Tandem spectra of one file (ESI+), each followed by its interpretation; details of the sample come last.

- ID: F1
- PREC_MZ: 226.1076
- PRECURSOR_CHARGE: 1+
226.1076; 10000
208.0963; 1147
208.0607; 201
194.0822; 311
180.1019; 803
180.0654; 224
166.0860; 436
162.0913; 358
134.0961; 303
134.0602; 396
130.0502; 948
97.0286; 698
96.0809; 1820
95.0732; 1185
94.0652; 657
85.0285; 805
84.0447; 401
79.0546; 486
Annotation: Composition C11H16NO4+; not identified further. RT 2.2 min.
Peak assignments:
- 79.0546: C6H7+ loss of C5H9NO4
- 84.0447: C4H6NO+ loss of C7H10O3
- 85.0285: C4H5O2+ loss of C7H11NO2
- 94.0652: C6H8N+ loss of C5H8O4
- 96.0809: C6H10N+ loss of C5H6O4
- 97.0286: C5H5O2+ loss of C6H11NO2
- 130.0502: C5H8NO3+ loss of C6H8O
- 134.0602: C8H8NO+ loss of C3H8O3
- 134.0961: C9H12N+ loss of C2H4O4
- 162.0913: C10H12NO+ loss of CH2O2 + H2O
- 166.0860: C9H12NO2+ loss of C2H4O2
- 180.0654: C9H10NO3+ loss of C2H6O
- 180.1019: C10H14NO2+ loss of CH2O2
- 194.0822: C10H12NO3+ loss of CH4O
- 208.0963: C11H14NO3+ loss of H2O
- 226.1076: C11H16NO4+ precursor

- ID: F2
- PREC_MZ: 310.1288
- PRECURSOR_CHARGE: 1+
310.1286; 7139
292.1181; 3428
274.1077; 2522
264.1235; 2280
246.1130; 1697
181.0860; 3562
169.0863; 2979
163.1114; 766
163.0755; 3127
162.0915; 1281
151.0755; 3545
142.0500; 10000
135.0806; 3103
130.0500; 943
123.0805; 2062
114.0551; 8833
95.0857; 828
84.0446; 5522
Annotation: Composition C15H20NO6+; not identified further. RT 2.2 min.
Peak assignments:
- 84.0446: C4H6NO+
- 95.0857: C7H11+
- 114.0551: C5H8NO2+ loss of C10H12O4
- 123.0805: C8H11O+ loss of C7H9NO5
- 130.0500: C5H8NO3+ loss of C10H12O3
- 135.0806: C9H11O+ loss of C6H9NO5
- 142.0500: C6H8NO3+ loss of C9H12O3
- 151.0755: C9H11O2+ loss of C6H9NO4
- 162.0915: C10H12NO+ loss of C5H8O5
- 163.0755: C10H11O2+ loss of C5H9NO4
- 163.1114: C11H15O+ loss of C4H5NO5
- 169.0863: C9H13O3+ loss of C6H7NO3
- 181.0860: C10H13O3+ loss of C5H7NO3
- 246.1130: C14H16NO3+ loss of CH2O2 + H2O
- 264.1235: C14H18NO4+ loss of CH2O2
- 274.1077: C15H16NO4+ loss of 2 H2O
- 292.1181: C15H18NO5+ loss of H2O
- 310.1286: C15H20NO6+ precursor

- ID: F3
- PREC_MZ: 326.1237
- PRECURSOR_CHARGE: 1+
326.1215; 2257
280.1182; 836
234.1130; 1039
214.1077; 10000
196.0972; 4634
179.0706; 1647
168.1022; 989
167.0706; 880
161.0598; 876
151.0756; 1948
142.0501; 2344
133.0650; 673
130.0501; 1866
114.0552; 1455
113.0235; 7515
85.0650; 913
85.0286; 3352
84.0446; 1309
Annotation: Ion C15H20NO7+, likely [M+H]+ of C15H19NO7; structure open. RT 2.2 min.
Peak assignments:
- 84.0446: C4H6NO+
- 85.0286: C4H5O2+
- 85.0650: C5H9O+
- 113.0235: C5H5O3+
- 114.0552: C5H8NO2+
- 130.0501: C5H8NO3+ loss of C10H12O4
- 133.0650: C9H9O+ loss of C6H11NO6
- 142.0501: C6H8NO3+ loss of C9H12O4
- 151.0756: C9H11O2+ loss of C6H9NO5
- 161.0598: C10H9O2+ loss of C5H11NO5
- 167.0706: C9H11O3+ loss of C6H9NO4
- 168.1022: C9H14NO2+ loss of C6H6O5
- 179.0706: C10H11O3+ loss of C5H9NO4
- 196.0972: C10H14NO3+ loss of C5H6O4
- 214.1077: C10H16NO4+ loss of C5H4O3
- 234.1130: C13H16NO3+ loss of C2H4O4
- 280.1182: C14H18NO5+ loss of CH2O2
- 326.1215: C15H20NO7+ precursor

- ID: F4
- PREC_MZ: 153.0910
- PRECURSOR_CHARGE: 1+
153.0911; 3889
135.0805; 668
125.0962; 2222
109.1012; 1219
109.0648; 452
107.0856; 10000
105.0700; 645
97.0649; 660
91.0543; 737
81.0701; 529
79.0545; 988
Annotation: Tentative composition C9H13O2+. Possibly formed in the source. RT 2.2 min.
Peak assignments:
- 79.0545: C6H7+ loss of C3H6O2
- 81.0701: C6H9+ loss of C3H4O2
- 91.0543: C7H7+ loss of C2H6O2
- 97.0649: C6H9O+ loss of C3H4O
- 105.0700: C8H9+ loss of CH4O2
- 107.0856: C8H11+ loss of CH2O2
- 109.0648: C7H9O+ loss of C2H4O
- 109.1012: C8H13+ loss of CO2
- 125.0962: C8H13O+ loss of CO
- 135.0805: C9H11O+ loss of H2O
- 153.0911: C9H13O2+ precursor

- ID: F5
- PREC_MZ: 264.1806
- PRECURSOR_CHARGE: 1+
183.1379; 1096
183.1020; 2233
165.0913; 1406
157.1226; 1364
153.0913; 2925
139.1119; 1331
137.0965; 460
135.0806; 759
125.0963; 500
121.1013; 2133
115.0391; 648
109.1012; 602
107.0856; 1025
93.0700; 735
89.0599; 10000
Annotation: Ion C12H26NO5+, likely [M+NH4]+ of C12H22O5; structure open. RT 2.3 min.
Peak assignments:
- 89.0599: C4H9O2+ loss of C8H17NO3
- 93.0700: C7H9+ loss of C5H17NO5
- 107.0856: C8H11+ loss of C4H15NO5
- 109.1012: C8H13+ loss of C4H13NO5
- 115.0391: C5H7O3+ loss of C7H19NO2
- 125.0963: C8H13O+ loss of C4H13NO4
- 135.0806: C9H11O+ loss of C3H15NO4
- 139.1119: C9H15O+ loss of C3H11NO4
- 153.0913: C9H13O2+ loss of C3H13NO3
- 157.1226: C9H17O2+ loss of C3H9NO3
- 165.0913: C10H13O2+ loss of C2H13NO3
- 183.1020: C10H15O3+ loss of C2H11NO2
- 183.1379: C11H19O2+ loss of CH7NO3

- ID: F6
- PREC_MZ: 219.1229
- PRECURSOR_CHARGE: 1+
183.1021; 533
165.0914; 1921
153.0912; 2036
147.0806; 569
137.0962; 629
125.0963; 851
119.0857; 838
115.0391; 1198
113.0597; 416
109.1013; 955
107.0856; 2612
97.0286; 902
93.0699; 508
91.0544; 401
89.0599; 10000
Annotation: Ion C10H19O5+, likely [M+H]+ of C10H18O5; structure open. RT 2.3 min.
Peak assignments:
- 89.0599: C4H9O2+ loss of C6H10O3
- 91.0544: C7H7+ loss of C3H12O5
- 93.0699: C7H9+ loss of C3H10O5
- 97.0286: C5H5O2+ loss of C5H14O3
- 107.0856: C8H11+ loss of C2H8O5
- 109.1013: C8H13+ loss of C2H6O5
- 113.0597: C6H9O2+ loss of C4H10O3
- 115.0391: C5H7O3+ loss of C5H12O2
- 119.0857: C9H11+ loss of CH8O5
- 125.0963: C8H13O+ loss of C2H6O4
- 147.0806: C10H11O+ loss of H8O4
- 153.0912: C9H13O2+ loss of CH6O3
- 165.0914: C10H13O2+ loss of 3 H2O
- 183.1021: C10H15O3+ loss of 2 H2O

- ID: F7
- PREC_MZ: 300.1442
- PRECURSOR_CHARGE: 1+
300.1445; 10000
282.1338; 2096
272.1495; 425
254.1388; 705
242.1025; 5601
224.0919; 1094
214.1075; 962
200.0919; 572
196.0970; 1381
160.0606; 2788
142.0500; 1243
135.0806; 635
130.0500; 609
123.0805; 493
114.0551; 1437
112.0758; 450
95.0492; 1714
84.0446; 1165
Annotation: Ion C14H22NO6+, likely [M+H]+ of C14H21NO6; structure open. RT 2.3 min.
Peak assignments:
- 84.0446: C4H6NO+
- 95.0492: C6H7O+
- 112.0758: C6H10NO+ loss of C8H12O5
- 114.0551: C5H8NO2+ loss of C9H14O4
- 123.0805: C8H11O+ loss of C6H11NO5
- 130.0500: C5H8NO3+ loss of C9H14O3
- 135.0806: C9H11O+ loss of C5H11NO5
- 142.0500: C6H8NO3+ loss of C8H14O3
- 160.0606: C6H10NO4+ loss of C8H12O2
- 196.0970: C10H14NO3+ loss of C4H8O3
- 200.0919: C9H14NO4+ loss of C5H8O2
- 214.1075: C10H16NO4+ loss of C4H6O2
- 224.0919: C11H14NO4+ loss of C3H8O2
- 242.1025: C11H16NO5+ loss of C3H6O
- 254.1388: C13H20NO4+ loss of CH2O2
- 272.1495: C13H22NO5+ loss of CO
- 282.1338: C14H20NO5+ loss of H2O
- 300.1445: C14H22NO6+ precursor

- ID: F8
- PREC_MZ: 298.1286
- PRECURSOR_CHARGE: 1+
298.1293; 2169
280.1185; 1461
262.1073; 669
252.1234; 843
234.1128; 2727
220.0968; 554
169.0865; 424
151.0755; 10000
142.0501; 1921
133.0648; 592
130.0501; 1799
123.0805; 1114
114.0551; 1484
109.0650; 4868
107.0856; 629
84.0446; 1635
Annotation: Composition C14H20NO6+; not identified further. Likely class: Carboxylic acids and derivatives. RT 2.3 min.
Peak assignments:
- 84.0446: C4H6NO+
- 107.0856: C8H11+ loss of C6H9NO6
- 109.0650: C7H9O+ loss of C7H11NO5
- 114.0551: C5H8NO2+ loss of C9H12O4
- 123.0805: C8H11O+ loss of C6H9NO5
- 130.0501: C5H8NO3+ loss of C9H12O3
- 133.0648: C9H9O+ loss of C5H11NO5
- 142.0501: C6H8NO3+ loss of C8H12O3
- 151.0755: C9H11O2+ loss of C5H9NO4
- 169.0865: C9H13O3+ loss of C5H7NO3
- 220.0968: C12H14NO3+ loss of C2H6O3
- 234.1128: C13H16NO3+ loss of CH2O2 + H2O
- 252.1234: C13H18NO4+ loss of CH2O2
- 262.1073: C14H16NO4+ loss of 2 H2O
- 280.1185: C14H18NO5+ loss of H2O
- 298.1293: C14H20NO6+ precursor

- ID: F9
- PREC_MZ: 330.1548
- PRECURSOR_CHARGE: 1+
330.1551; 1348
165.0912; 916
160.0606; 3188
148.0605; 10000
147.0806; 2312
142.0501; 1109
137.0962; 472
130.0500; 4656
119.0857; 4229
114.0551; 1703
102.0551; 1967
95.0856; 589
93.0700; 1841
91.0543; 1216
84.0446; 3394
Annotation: Ion C15H24NO7+, likely [M+H]+ of C15H23NO7; structure open. RT 2.3 min.
Peak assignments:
- 84.0446: C4H6NO+
- 91.0543: C7H7+
- 93.0700: C7H9+
- 95.0856: C7H11+
- 102.0551: C4H8NO2+
- 114.0551: C5H8NO2+
- 119.0857: C9H11+
- 130.0500: C5H8NO3+
- 142.0501: C6H8NO3+ loss of C9H16O4
- 147.0806: C10H11O+ loss of C5H13NO6
- 148.0605: C5H10NO4+ loss of C10H14O3
- 160.0606: C6H10NO4+ loss of C9H14O3
- 165.0912: C10H13O2+ loss of C5H11NO5
- 330.1551: C15H24NO7+ precursor

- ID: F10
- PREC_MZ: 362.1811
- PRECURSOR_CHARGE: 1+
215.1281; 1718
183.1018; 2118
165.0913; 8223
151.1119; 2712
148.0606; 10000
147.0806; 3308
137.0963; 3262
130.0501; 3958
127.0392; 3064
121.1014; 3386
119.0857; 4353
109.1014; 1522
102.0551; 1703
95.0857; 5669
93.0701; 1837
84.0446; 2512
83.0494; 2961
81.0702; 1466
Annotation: Tentative composition C16H28NO8+. RT 2.3 min.
Peak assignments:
- 81.0702: C6H9+
- 83.0494: C5H7O+
- 93.0701: C7H9+
- 95.0857: C7H11+
- 109.1014: C8H13+
- 119.0857: C9H11+
- 127.0392: C6H7O3+
- 147.0806: C10H11O+
- 151.1119: C10H15O+
- 165.0913: C10H13O2+ loss of C6H15NO6
- 183.1018: C10H15O3+ loss of C6H13NO5
- 215.1281: C11H19O4+ loss of C5H9NO4

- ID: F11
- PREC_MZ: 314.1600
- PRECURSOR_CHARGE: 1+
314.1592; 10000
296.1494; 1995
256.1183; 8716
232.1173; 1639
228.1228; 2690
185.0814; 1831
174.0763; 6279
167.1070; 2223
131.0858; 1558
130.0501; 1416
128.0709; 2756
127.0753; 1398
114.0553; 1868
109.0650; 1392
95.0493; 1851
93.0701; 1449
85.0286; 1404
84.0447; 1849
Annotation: Composition C15H24NO6+; not identified further. RT 2.4 min.
Peak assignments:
- 84.0447: C4H6NO+
- 85.0286: C4H5O2+
- 93.0701: C7H9+
- 95.0493: C6H7O+
- 109.0650: C7H9O+
- 114.0553: C5H8NO2+
- 127.0753: C7H11O2+ loss of C8H13NO4
- 128.0709: C6H10NO2+ loss of C9H14O4
- 130.0501: C5H8NO3+ loss of C10H16O3
- 131.0858: C10H11+ loss of C5H13NO6
- 167.1070: C10H15O2+ loss of C5H9NO4
- 174.0763: C7H12NO4+ loss of C8H12O2
- 185.0814: C9H13O4+ loss of C6H11NO2
- 228.1228: C11H18NO4+ loss of C4H6O2
- 232.1173: C10H18NO5+ loss of C5H6O
- 256.1183: C12H18NO5+ loss of C3H6O
- 296.1494: C15H22NO5+ loss of H2O
- 314.1592: C15H24NO6+ precursor

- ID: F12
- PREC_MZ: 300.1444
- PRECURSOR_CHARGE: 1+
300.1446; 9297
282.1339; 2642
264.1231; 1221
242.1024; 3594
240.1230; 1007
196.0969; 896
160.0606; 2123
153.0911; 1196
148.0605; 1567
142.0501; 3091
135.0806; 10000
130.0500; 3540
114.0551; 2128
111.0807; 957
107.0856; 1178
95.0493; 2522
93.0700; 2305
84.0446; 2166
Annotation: Ion C14H22NO6+, likely [M+H]+ of C14H21NO6; structure open. RT 2.4 min.
Peak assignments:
- 84.0446: C4H6NO+
- 93.0700: C7H9+
- 95.0493: C6H7O+
- 107.0856: C8H11+ loss of C6H11NO6
- 111.0807: C7H11O+ loss of C7H11NO5
- 114.0551: C5H8NO2+ loss of C9H14O4
- 130.0500: C5H8NO3+ loss of C9H14O3
- 135.0806: C9H11O+ loss of C5H11NO5
- 142.0501: C6H8NO3+ loss of C8H14O3
- 148.0605: C5H10NO4+ loss of C9H12O2
- 153.0911: C9H13O2+ loss of C5H9NO4
- 160.0606: C6H10NO4+ loss of C8H12O2
- 196.0969: C10H14NO3+ loss of C4H8O3
- 240.1230: C12H18NO4+ loss of C2H4O2
- 242.1024: C11H16NO5+ loss of C3H6O
- 264.1231: C14H18NO4+ loss of 2 H2O
- 282.1339: C14H20NO5+ loss of H2O
- 300.1446: C14H22NO6+ precursor

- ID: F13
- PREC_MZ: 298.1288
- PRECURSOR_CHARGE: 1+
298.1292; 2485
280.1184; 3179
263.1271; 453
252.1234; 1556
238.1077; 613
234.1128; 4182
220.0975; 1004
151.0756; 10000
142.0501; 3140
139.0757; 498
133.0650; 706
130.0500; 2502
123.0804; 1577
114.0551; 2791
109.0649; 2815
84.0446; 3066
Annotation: Composition C14H20NO6+; not identified further. RT 2.4 min.
Peak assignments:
- 84.0446: C4H6NO+
- 109.0649: C7H9O+ loss of C7H11NO5
- 114.0551: C5H8NO2+ loss of C9H12O4
- 123.0804: C8H11O+ loss of C6H9NO5
- 130.0500: C5H8NO3+ loss of C9H12O3
- 133.0650: C9H9O+ loss of C5H11NO5
- 139.0757: C8H11O2+ loss of C6H9NO4
- 142.0501: C6H8NO3+ loss of C8H12O3
- 151.0756: C9H11O2+ loss of C5H9NO4
- 220.0975: C12H14NO3+ loss of C2H6O3
- 234.1128: C13H16NO3+ loss of CH2O2 + H2O
- 238.1077: C12H16NO4+ loss of C2H4O2
- 252.1234: C13H18NO4+ loss of CH2O2
- 280.1184: C14H18NO5+ loss of H2O
- 298.1292: C14H20NO6+ precursor

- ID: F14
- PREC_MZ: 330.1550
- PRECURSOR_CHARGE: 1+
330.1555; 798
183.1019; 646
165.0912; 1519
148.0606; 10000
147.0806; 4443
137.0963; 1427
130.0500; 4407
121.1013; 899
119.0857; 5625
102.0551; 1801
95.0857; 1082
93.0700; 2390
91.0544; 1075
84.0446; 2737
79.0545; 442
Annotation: Ion C15H24NO7+, likely [M+H]+ of C15H23NO7; structure open. RT 2.4 min.
Peak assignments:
- 79.0545: C6H7+
- 84.0446: C4H6NO+
- 91.0544: C7H7+
- 93.0700: C7H9+
- 95.0857: C7H11+
- 102.0551: C4H8NO2+
- 119.0857: C9H11+
- 130.0500: C5H8NO3+
- 147.0806: C10H11O+ loss of C5H13NO6
- 148.0606: C5H10NO4+ loss of C10H14O3
- 165.0912: C10H13O2+ loss of C5H11NO5
- 183.1019: C10H15O3+ loss of C5H9NO4
- 330.1555: C15H24NO7+ precursor

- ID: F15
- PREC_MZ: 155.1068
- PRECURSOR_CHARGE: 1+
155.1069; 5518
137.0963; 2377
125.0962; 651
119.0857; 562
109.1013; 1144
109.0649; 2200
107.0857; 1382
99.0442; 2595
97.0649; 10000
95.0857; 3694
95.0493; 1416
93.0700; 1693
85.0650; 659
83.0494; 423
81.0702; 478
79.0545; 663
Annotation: Ion C9H15O2+, likely [M+H]+ of C9H14O2; structure open. RT 2.4 min.
Peak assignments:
- 79.0545: C6H7+ loss of C3H8O2
- 81.0702: C6H9+ loss of C3H6O2
- 83.0494: C5H7O+ loss of C4H8O
- 85.0650: C5H9O+ loss of C4H6O
- 93.0700: C7H9+ loss of C2H6O2
- 95.0493: C6H7O+ loss of C3H8O
- 95.0857: C7H11+ loss of C2H4O2
- 97.0649: C6H9O+ loss of C3H6O
- 99.0442: C5H7O2+ loss of C4H8
- 107.0857: C8H11+ loss of CH4O2
- 109.0649: C7H9O+ loss of C2H6O
- 109.1013: C8H13+ loss of CH2O2
- 119.0857: C9H11+ loss of 2 H2O
- 125.0962: C8H13O+ loss of CH2O
- 155.1069: C9H15O2+ precursor
Possible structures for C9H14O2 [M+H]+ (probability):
- 4-Oxo-2-nonenal, CCCCCC(=O)C=CC=O, p=0.09
- 3Z-Nonen-2,5-dione, CCCCC(=O)C=CC(C)=O, p=0.06
- 5-pentyl-3H-furan-2-one, CCCCCC1=CCC(=O)O1, p=0.05
- (5-butylfuran-2-yl)methanol, CCCCc1ccc(CO)o1, p=0.03
- not listed, p=0.77

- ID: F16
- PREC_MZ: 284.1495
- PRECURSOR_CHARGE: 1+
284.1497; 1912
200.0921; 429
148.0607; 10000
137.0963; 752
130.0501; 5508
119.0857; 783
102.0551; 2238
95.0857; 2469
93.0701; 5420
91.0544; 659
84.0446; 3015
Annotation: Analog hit: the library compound | CC(=CCNC(CCC(=O)O)C(=O)O)CCC=C(C)C(=O)O | [M+H]+ | delta -30.0106 | -CH2O. So [M+H]+ of C14H21NO5. The scaffold is a hypothesis. RT 2.4 min.
Peak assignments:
- 84.0446: C4H6NO+
- 91.0544: C7H7+ loss of C7H15NO5
- 93.0701: C7H9+ loss of C7H13NO5
- 95.0857: C7H11+ loss of C7H11NO5
- 102.0551: C4H8NO2+ loss of C10H14O3
- 119.0857: C9H11+ loss of C5H11NO5
- 130.0501: C5H8NO3+ loss of C9H14O2
- 148.0607: C5H10NO4+ loss of C9H12O
- 284.1497: C14H22NO5+ precursor

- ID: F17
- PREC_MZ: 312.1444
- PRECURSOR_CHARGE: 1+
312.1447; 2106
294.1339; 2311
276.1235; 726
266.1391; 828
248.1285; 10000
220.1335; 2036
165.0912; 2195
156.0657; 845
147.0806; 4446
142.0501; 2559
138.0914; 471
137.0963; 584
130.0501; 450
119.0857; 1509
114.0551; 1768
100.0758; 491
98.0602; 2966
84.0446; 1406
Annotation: Ion C15H22NO6+, likely [M+H]+ of C15H21NO6; structure open. RT 2.4 min.
Peak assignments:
- 84.0446: C4H6NO+
- 98.0602: C5H8NO+
- 100.0758: C5H10NO+
- 114.0551: C5H8NO2+ loss of C10H14O4
- 119.0857: C9H11+ loss of C6H11NO6
- 130.0501: C5H8NO3+ loss of C10H14O3
- 138.0914: C8H12NO+ loss of C7H10O5
- 142.0501: C6H8NO3+ loss of C9H14O3
- 147.0806: C10H11O+ loss of C5H11NO5
- 156.0657: C7H10NO3+ loss of C8H12O3
- 165.0912: C10H13O2+ loss of C5H9NO4
- 220.1335: C13H18NO2+ loss of C2H4O4
- 248.1285: C14H18NO3+ loss of CH2O2 + H2O
- 266.1391: C14H20NO4+ loss of CH2O2
- 276.1235: C15H18NO4+ loss of 2 H2O
- 294.1339: C15H20NO5+ loss of H2O
- 312.1447: C15H22NO6+ precursor

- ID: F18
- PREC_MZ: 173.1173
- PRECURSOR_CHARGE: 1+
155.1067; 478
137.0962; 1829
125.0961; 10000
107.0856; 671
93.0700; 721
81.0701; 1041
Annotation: Ion C9H17O3+, likely [M+H]+ of C9H16O3; structure open. RT 2.5 min.
Peak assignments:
- 81.0701: C6H9+ loss of C3H8O3
- 93.0700: C7H9+ loss of C2H8O3
- 107.0856: C8H11+ loss of CH6O3
- 125.0961: C8H13O+ loss of CH4O2
- 155.1067: C9H15O2+ loss of H2O
Possible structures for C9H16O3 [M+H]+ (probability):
- 2,2-bis(hydroxymethyl)cycloheptan-1-one, O=C1CCCCCC1(CO)CO, p=0.14
- 1,9-dioxaspiro[5.5]undecan-4-ol, OC1CCOC2(CCOCC2)C1, p=0.05
- 3-hydroxy-1-(1-hydroxycyclohexyl)propan-1-one, O=C(CCO)C1(O)CCCCC1, p=0.04
- not listed, p=0.77

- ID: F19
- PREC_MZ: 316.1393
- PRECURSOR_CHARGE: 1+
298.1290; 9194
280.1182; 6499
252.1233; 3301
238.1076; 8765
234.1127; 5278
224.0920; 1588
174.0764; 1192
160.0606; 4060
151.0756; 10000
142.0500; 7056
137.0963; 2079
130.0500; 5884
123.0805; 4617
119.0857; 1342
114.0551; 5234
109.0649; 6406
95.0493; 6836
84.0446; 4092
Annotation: Composition C14H22NO7+; not identified further. RT 2.5 min.
Peak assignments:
- 84.0446: C4H6NO+
- 95.0493: C6H7O+
- 109.0649: C7H9O+
- 114.0551: C5H8NO2+
- 119.0857: C9H11+ loss of C5H11NO7
- 123.0805: C8H11O+ loss of C6H11NO6
- 130.0500: C5H8NO3+ loss of C9H14O4
- 142.0500: C6H8NO3+ loss of C8H14O4
- 151.0756: C9H11O2+ loss of C5H11NO5
- 160.0606: C6H10NO4+ loss of C8H12O3
- 174.0764: C7H12NO4+ loss of C7H10O3
- 224.0920: C11H14NO4+ loss of C3H8O3
- 234.1127: C13H16NO3+ loss of CH6O4
- 238.1076: C12H16NO4+ loss of C2H6O3
- 252.1233: C13H18NO4+ loss of CH2O2 + H2O
- 280.1182: C14H18NO5+ loss of 2 H2O
- 298.1290: C14H20NO6+ loss of H2O

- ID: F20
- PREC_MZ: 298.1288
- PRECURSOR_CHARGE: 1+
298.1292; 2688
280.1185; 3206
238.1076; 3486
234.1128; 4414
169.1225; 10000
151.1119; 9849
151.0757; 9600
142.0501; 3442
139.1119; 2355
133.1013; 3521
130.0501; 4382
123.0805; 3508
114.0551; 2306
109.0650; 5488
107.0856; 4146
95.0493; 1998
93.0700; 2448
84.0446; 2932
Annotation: Composition C14H20NO6+; not identified further. RT 2.5 min.
Peak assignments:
- 84.0446: C4H6NO+
- 93.0700: C7H9+
- 95.0493: C6H7O+
- 107.0856: C8H11+ loss of C6H9NO6
- 109.0650: C7H9O+ loss of C7H11NO5
- 114.0551: C5H8NO2+ loss of C9H12O4
- 123.0805: C8H11O+ loss of C6H9NO5
- 130.0501: C5H8NO3+ loss of C9H12O3
- 133.1013: C10H13+ loss of C4H7NO6
- 139.1119: C9H15O+ loss of C5H5NO5
- 142.0501: C6H8NO3+ loss of C8H12O3
- 151.0757: C9H11O2+ loss of C5H9NO4
- 151.1119: C10H15O+ loss of C4H5NO5
- 169.1225: C10H17O2+ loss of C4H3NO4
- 234.1128: C13H16NO3+ loss of CH2O2 + H2O
- 238.1076: C12H16NO4+ loss of C2H4O2
- 280.1185: C14H18NO5+ loss of H2O
- 298.1292: C14H20NO6+ precursor

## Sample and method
Acquired on: Q Exactive
Run type: standard
Material: 7'-COOH-L-NGG
Method: Q Exactive
Dataset: 220420 PcuspJA EnvMetabOrbi
MassIVE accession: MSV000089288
